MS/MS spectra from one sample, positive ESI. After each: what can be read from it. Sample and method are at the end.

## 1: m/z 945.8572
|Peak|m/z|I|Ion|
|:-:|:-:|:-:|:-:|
|1|69.071|64|C5H9+|
|2|71.086|81|C5H11+|
|3|81.071|117|C6H9+|
|4|83.086|69|C6H11+|
|5|88.113|1000|C5H14N+|
|6|91.932|72||
|7|95.086|256|C7H11+|
|8|102.128|73|C6H16N+|
|9|107.086|78|C8H11+|
|10|109.102|225|C8H13+|
|11|149.025|71|C8H5O3+|
|12|175.149|69|C13H19+|
|13|276.999|80||
|14|293.799|62||
|15|314.700|74||
|16|333.279|101||
|17|369.352|486||
|18|370.357|77||
-> Composition C59H113N2O6+; not identified further. Another ion of the same compound would help confirm this. Estimated probability 0.90. Eluted at 17.1 min.

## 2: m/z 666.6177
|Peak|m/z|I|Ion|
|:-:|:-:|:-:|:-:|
|1|69.071|48|C5H9+|
|2|81.071|94|C6H9+|
|3|83.086|50|C6H11+|
|4|95.086|110|C7H11+|
|5|97.102|45|C7H13+|
|6|107.086|48|C8H11+|
|7|109.102|115|C8H13+|
|8|121.102|41|C9H13+|
|9|123.117|45|C9H15+|
|10|133.101|48|C10H13+|
|11|135.117|93|C10H15+|
|12|147.117|169|C11H15+|
|13|149.133|58|C11H17+|
|14|161.133|140|C12H17+|
|15|175.149|72|C13H19+|
|16|243.211|40|C18H27+|
|17|369.352|1000|C27H45+|
|18|370.356|165||
-> cholesteryl ester; CE 18:2; C45H76O2; [M+NH4]+. Eluted at 17.1 min.

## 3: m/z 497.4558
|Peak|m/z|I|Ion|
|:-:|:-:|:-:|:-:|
|1|55.055|64|C4H7+|
|2|57.071|856|C4H9+|
|3|59.061|58||
|4|71.086|1000|C5H11+|
|5|83.050|98|C5H7O+|
|6|85.102|725|C6H13+|
|7|86.105|42||
|8|87.045|46|C4H7O2+|
|9|99.118|104|C7H15+|
|10|101.060|494|C5H9O2+|
|11|111.045|417|C6H7O2+|
|12|113.133|91|C8H17+|
|13|129.055|525|C6H9O3+|
|14|147.066|403|C6H11O4+|
|15|297.243|212|C18H33O3+|
|16|311.258|173|C19H35O3+ (loss of C12H26O)|
|17|315.253|60|C18H35O4+ (loss of C13H26)|
|18|497.460|48|C31H61O4+ precursor|
-> Composition C31H61O4+; not identified further. Class: Fatty Acyls. Estimated probability 0.98. Eluted at 17.1 min.

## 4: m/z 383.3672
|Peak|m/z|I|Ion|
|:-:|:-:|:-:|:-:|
|1|69.071|147|C5H9+|
|2|81.071|494|C6H9+|
|3|83.086|169|C6H11+|
|4|93.071|150|C7H9+|
|5|95.086|379|C7H11+|
|6|97.102|153|C7H13+|
|7|103.076|238||
|8|107.086|176|C8H11+|
|9|109.102|309|C8H13+|
|10|121.102|146|C9H13+|
|11|123.117|123|C9H15+|
|12|133.102|139|C10H13+|
|13|135.117|267|C10H15+|
|14|147.117|377|C11H15+|
|15|149.133|203|C11H17+|
|16|161.133|400|C12H17+|
|17|175.148|189|C13H19+|
|18|383.368|1000|C28H47+ precursor|
-> Composition C28H47+; not identified further. Class: Steroids and steroid derivatives. Estimated probability 1.00. Eluted at 17.1 min.
Possible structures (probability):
- Campesterol, CC(C)C(C)CCC(C)C1CCC2C3CC=C4CC(O)CCC4(C)C3CCC12C as [M+H-H2O]+: 0.26
- 6alpha-hydroxycampestanol, CC(C)C(C)CCC(C)C1CCC2C3CC(O)C4CC(O)CCC4(C)C3CCC12C as [M+H-2H2O]+: 0.04
- not listed: 0.70

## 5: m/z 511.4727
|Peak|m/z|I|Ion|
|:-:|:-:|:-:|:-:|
|1|55.055|56|C4H7+|
|2|57.071|764|C4H9+|
|3|59.061|59||
|4|71.086|1000|C5H11+|
|5|73.029|39||
|6|83.050|75|C5H7O+|
|7|85.102|632|C6H13+|
|8|99.117|106|C7H15+|
|9|101.060|352|C5H9O2+|
|10|111.045|307|C6H7O2+|
|11|113.133|83|C8H17+|
|12|127.149|50|C9H19+|
|13|129.055|424|C6H9O3+|
|14|147.066|326|C6H11O4+|
|15|311.259|262|C19H35O3+|
|16|329.270|89|C19H37O4+ (loss of C13H26)|
|17|469.329|65||
|18|470.337|59||
-> Composition C32H63O4+; not identified further. Class: Fatty Acyls. Estimated probability 0.99. Eluted at 17.1 min.

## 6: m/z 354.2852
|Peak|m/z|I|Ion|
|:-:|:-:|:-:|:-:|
|1|57.071|17||
|2|59.050|226|C3H7O+|
|3|83.086|12||
|4|87.045|109|C4H7O2+|
|5|89.060|27||
|6|101.097|33||
|7|103.076|1000|C5H11O2+|
|8|104.079|30||
|9|107.071|11||
|10|119.071|32||
|11|163.133|30||
|12|175.133|72|C9H19O3+ (loss of C8H21NO3)|
|13|354.286|29|C17H40NO6+ precursor|
-> Ion C17H40NO6+, likely [M+NH4]+ of C17H36O6; structure open. Class: Organooxygen compounds. Estimated probability 0.95. Eluted at 17.2 min.
Possible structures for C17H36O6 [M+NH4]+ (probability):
- CCCCOCCOCCOCOCCOCCOCCCC: 0.42
- not listed: 0.58

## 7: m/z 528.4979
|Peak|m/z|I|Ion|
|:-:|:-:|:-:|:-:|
|1|57.071|804|C4H9+|
|2|59.061|191||
|3|71.086|1000|C5H11+|
|4|83.050|66|C5H7O+|
|5|85.102|607|C6H13+|
|6|88.113|426||
|7|91.929|77||
|8|99.118|86|C7H15+|
|9|101.060|365|C5H9O2+|
|10|102.128|111||
|11|111.045|273|C6H7O2+|
|12|113.133|83|C8H17+|
|13|129.055|396|C6H9O3+|
|14|147.065|315|C6H11O4+|
|15|311.258|477||
|16|329.269|191|C19H37O4+ (loss of C13H29N)|
|17|469.326|129||
|18|511.472|240|C32H63O4+ (loss of NH3)|
-> Composition C32H66NO4+; not identified further. Class: Fatty Acyls. Estimated probability 1.00. Eluted at 17.2 min.

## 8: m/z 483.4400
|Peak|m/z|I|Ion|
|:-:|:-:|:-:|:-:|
|1|55.055|54|C4H7+|
|2|57.071|967|C4H9+|
|3|59.061|211||
|4|71.086|1000|C5H11+|
|5|83.050|125|C5H7O+|
|6|85.102|708|C6H13+|
|7|88.113|135||
|8|99.118|141|C7H15+|
|9|101.060|501|C5H9O2+|
|10|111.045|470|C6H7O2+|
|11|113.133|62|C8H17+|
|12|129.055|562|C6H9O3+|
|13|147.065|386|C6H11O4+|
|14|283.228|31||
|15|297.243|261|C18H33O3+ (loss of C12H26O)|
|16|315.254|67|C18H35O4+ (loss of C12H24)|
|17|456.458|30||
|18|483.439|29|C30H59O4+ precursor|
-> Ion C30H59O4+, likely [M+H]+ of C30H58O4; structure open. Class: Fatty Acyls. Estimated probability 0.98. Eluted at 17.2 min.
Possible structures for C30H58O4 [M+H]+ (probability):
- bis(10-methylundecyl) hexanedioate, CC(C)CCCCCCCCCOC(=O)CCCCC(=O)OCCCCCCCCCC(C)C: 0.24
- didodecyl hexanedioate, CCCCCCCCCCCCOC(=O)CCCCC(=O)OCCCCCCCCCCCC: 0.09
- bis(2-ethyldecyl) hexanedioate, CCCCCCCCC(CC)COC(=O)CCCCC(=O)OCC(CC)CCCCCCCC: 0.05
- bis(2-butyloctyl) hexanedioate, CCCCCCC(CCCC)COC(=O)CCCCC(=O)OCC(CCCC)CCCCCC: 0.04
- not listed: 0.58

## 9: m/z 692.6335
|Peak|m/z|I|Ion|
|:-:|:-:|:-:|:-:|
|1|59.061|41||
|2|81.071|149|C6H9+|
|3|83.086|120|C6H11+|
|4|91.930|120||
|5|95.086|199|C7H11+|
|6|97.102|60|C7H13+|
|7|109.102|218|C8H13+|
|8|119.086|56|C9H11+|
|9|121.102|59|C9H13+|
|10|123.117|43|C9H15+|
|11|135.117|188|C10H15+|
|12|147.118|224|C11H15+|
|13|149.133|115|C11H17+|
|14|161.133|199|C12H17+|
|15|175.149|94|C13H19+|
|16|369.352|1000|C27H45+|
|17|370.355|382||
|18|371.359|42||
-> cholesteryl ester; CE 20:3; C47H78O2; [M+NH4]+. Eluted at 17.2 min.

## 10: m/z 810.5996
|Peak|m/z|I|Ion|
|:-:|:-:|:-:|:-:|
|1|59.061|11||
|2|60.082|47|C3H10N+|
|3|80.948|13||
|4|86.097|195|C5H12N+|
|5|88.113|12||
|6|91.929|57||
|7|125.000|109|C2H6O4P+|
|8|184.074|1000||
|9|185.077|17||
|10|334.201|13||
|11|719.889|12||
|12|810.601|68|C46H85NO8P+ precursor|
-> PC 38:4, C46H84NO8P, [M+H]+; phosphatidylcholine by its class-specific fragments. Sum composition; the individual chains are not resolved. Eluted at 17.2 min.

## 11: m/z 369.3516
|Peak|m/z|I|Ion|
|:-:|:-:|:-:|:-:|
|1|69.071|119|C5H9+|
|2|81.071|301|C6H9+|
|3|83.086|111|C6H11+|
|4|93.071|116|C7H9+|
|5|95.086|275|C7H11+|
|6|105.071|83|C8H9+|
|7|107.086|114|C8H11+|
|8|109.102|227|C8H13+|
|9|119.086|94|C9H11+|
|10|121.102|105|C9H13+|
|11|123.117|98|C9H15+|
|12|133.102|97|C10H13+|
|13|135.117|205|C10H15+|
|14|147.117|307|C11H15+|
|15|149.133|151|C11H17+|
|16|161.133|342|C12H17+|
|17|175.149|155|C13H19+ (loss of C14H26)|
|18|369.352|1000|C27H45+ precursor|
-> Composition C27H45+; not identified further. Class: Steroids and steroid derivatives. May be an in-source fragment. Estimated probability 1.00. Eluted at 17.2 min.

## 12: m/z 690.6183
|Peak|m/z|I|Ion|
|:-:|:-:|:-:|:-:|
|1|69.071|45|C5H9+|
|2|81.071|134|C6H9+|
|3|83.086|51|C6H11+|
|4|91.929|108||
|5|95.086|154|C7H11+|
|6|109.102|135|C8H13+|
|7|121.102|34||
|8|123.118|47|C9H15+|
|9|135.117|150|C10H15+|
|10|147.117|222|C11H15+|
|11|149.133|41|C11H17+|
|12|161.133|186|C12H17+|
|13|175.148|44|C13H19+|
|14|215.180|34||
|15|301.143|35||
|16|369.352|1000|C27H45+|
|17|370.355|157||
|18|413.266|161||
-> cholesteryl ester; CE 20:4; C47H76O2; [M+NH4]+. Eluted at 17.2 min.

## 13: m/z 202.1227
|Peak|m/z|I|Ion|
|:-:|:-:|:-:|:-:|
|1|102.092|10||
|2|145.089|8||
|3|173.084|12||
|4|174.092|372|C11H12NO+ (loss of C2H4)|
|5|175.095|32||
|6|202.123|1000|C13H16NO+ precursor|
-> Composition C13H16NO+; not identified further. Estimated probability 1.00. Eluted at 17.2 min.

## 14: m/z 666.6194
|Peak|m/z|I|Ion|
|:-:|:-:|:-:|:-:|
|1|69.071|91|C5H9+|
|2|81.071|158|C6H9+|
|3|83.086|118|C6H11+|
|4|91.929|95||
|5|95.086|209|C7H11+|
|6|107.086|104|C8H11+|
|7|109.102|186|C8H13+|
|8|119.086|88|C9H11+|
|9|121.102|96|C9H13+|
|10|133.101|109|C10H13+|
|11|135.117|168|C10H15+|
|12|147.117|293|C11H15+|
|13|149.133|93|C11H17+|
|14|161.133|232|C12H17+|
|15|175.148|120|C13H19+|
|16|243.211|97|C18H27+|
|17|369.352|1000|C27H45+|
|18|370.356|173||
-> cholesteryl ester; CE 18:2; C45H76O2; [M+NH4]+. Eluted at 17.2 min.

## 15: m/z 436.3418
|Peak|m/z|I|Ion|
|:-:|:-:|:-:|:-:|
|1|57.071|46|C4H9+|
|2|59.061|167||
|3|62.983|34||
|4|71.086|185|C5H11+|
|5|73.029|56|C3H5O2+|
|6|80.949|36||
|7|82.946|105||
|8|88.113|308||
|9|89.060|51||
|10|90.977|34||
|11|91.928|125||
|12|91.935|59||
|13|149.024|1000|C8H5O3+|
|14|150.027|37||
|15|167.034|202|C8H7O4+|
|16|279.161|104|C16H23O4+ (loss of C10H23N)|
|17|301.141|32||
|18|391.344|44||
-> Composition C26H46NO4+; not identified further. Class: Benzene and substituted derivatives. Estimated probability 0.98. Eluted at 17.3 min.

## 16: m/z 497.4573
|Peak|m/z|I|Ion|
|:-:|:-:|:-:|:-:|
|1|55.055|74|C4H7+|
|2|57.071|837|C4H9+|
|3|59.061|58||
|4|71.086|1000|C5H11+|
|5|83.050|94|C5H7O+|
|6|83.086|41|C6H11+|
|7|85.102|722|C6H13+|
|8|87.045|54|C4H7O2+|
|9|88.113|48||
|10|99.117|119|C7H15+|
|11|101.060|436|C5H9O2+|
|12|111.045|388|C6H7O2+|
|13|113.133|96|C8H17+|
|14|129.055|560|C6H9O3+|
|15|147.066|384|C6H11O4+|
|16|297.243|166|C18H33O3+|
|17|311.258|182|C19H35O3+ (loss of C12H26O)|
|18|315.253|46|C18H35O4+ (loss of C13H26)|
-> Composition C31H61O4+; not identified further. Class: Fatty Acyls. Estimated probability 0.99. Eluted at 17.3 min.

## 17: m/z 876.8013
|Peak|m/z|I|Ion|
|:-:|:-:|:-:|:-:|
|1|67.055|392|C5H7+|
|2|69.071|312|C5H9+|
|3|71.086|273|C5H11+|
|4|81.071|498|C6H9+|
|5|83.086|393|C6H11+|
|6|85.102|167|C6H13+|
|7|91.932|219||
|8|93.071|144|C7H9+|
|9|95.086|602|C7H11+|
|10|97.102|242|C7H13+|
|11|109.102|274|C8H13+|
|12|121.102|189|C9H13+|
|13|135.117|146|C10H15+|
|14|184.074|133||
|15|577.520|1000|C37H69O4+|
|16|578.524|302||
|17|603.536|583|C39H71O4+|
|18|604.537|140||
-> triacylglycerol; TG 52:2; C55H102O6; [M+NH4]+. Eluted at 17.3 min.

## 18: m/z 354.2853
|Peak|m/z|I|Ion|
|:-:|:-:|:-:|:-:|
|1|57.071|16||
|2|59.050|218|C3H7O+|
|3|83.086|11||
|4|87.045|111|C4H7O2+|
|5|89.061|21||
|6|101.097|35||
|7|103.076|1000|C5H11O2+|
|8|104.079|38||
|9|107.071|13||
|10|119.071|35||
|11|163.133|29||
|12|175.133|69|C9H19O3+ (loss of C8H21NO3)|
|13|354.286|32|C17H40NO6+ precursor|
-> Ion C17H40NO6+, likely [M+NH4]+ of C17H36O6; structure open. Class: Organooxygen compounds. Estimated probability 0.95. Eluted at 17.3 min.
Possible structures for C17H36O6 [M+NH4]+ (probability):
- CCCCOCCOCCOCOCCOCCOCCCC: 0.42
- not listed: 0.58

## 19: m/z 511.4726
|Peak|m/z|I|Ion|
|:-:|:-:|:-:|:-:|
|1|55.055|74|C4H7+|
|2|57.071|717|C4H9+|
|3|59.061|64||
|4|71.086|1000|C5H11+|
|5|83.050|73|C5H7O+|
|6|85.102|701|C6H13+|
|7|88.113|52||
|8|99.118|105|C7H15+|
|9|101.060|365|C5H9O2+|
|10|111.045|330|C6H7O2+|
|11|113.133|88|C8H17+|
|12|127.149|41|C9H19+|
|13|129.055|413|C6H9O3+|
|14|147.066|346|C6H11O4+|
|15|311.259|287|C19H35O3+|
|16|329.269|69|C19H37O4+ (loss of C13H26)|
|17|470.332|64||
|18|511.475|41|C32H63O4+ precursor|
-> Composition C32H63O4+; not identified further. Class: Fatty Acyls. Estimated probability 0.99. Eluted at 17.3 min.

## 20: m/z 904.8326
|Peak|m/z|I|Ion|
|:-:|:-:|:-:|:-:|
|1|67.055|341|C5H7+|
|2|69.071|372|C5H9+|
|3|71.086|283|C5H11+|
|4|81.071|415|C6H9+|
|5|83.086|354|C6H11+|
|6|91.930|461||
|7|93.071|116|C7H9+|
|8|95.086|425|C7H11+|
|9|97.102|195|C7H13+|
|10|109.102|333|C8H13+|
|11|123.117|206|C9H15+|
|12|184.074|254||
|13|577.515|105||
|14|603.534|653|C39H71O4+|
|15|604.542|416||
|16|605.551|1000|C39H73O4+|
|17|606.555|368||
|18|631.564|111||
-> Level 3: TG 54:2 | C57H106O6 | [M+NH4]+. Eluted at 17.3 min.

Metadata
Organism or sample type: Homo sapiens
Mass spectrometer: Q-Exactive
Preparation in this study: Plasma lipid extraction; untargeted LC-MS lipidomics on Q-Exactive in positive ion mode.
Clinical group: normal control
Method: positive mode LC-MS, Q-Exactive
Material: plasma
Title: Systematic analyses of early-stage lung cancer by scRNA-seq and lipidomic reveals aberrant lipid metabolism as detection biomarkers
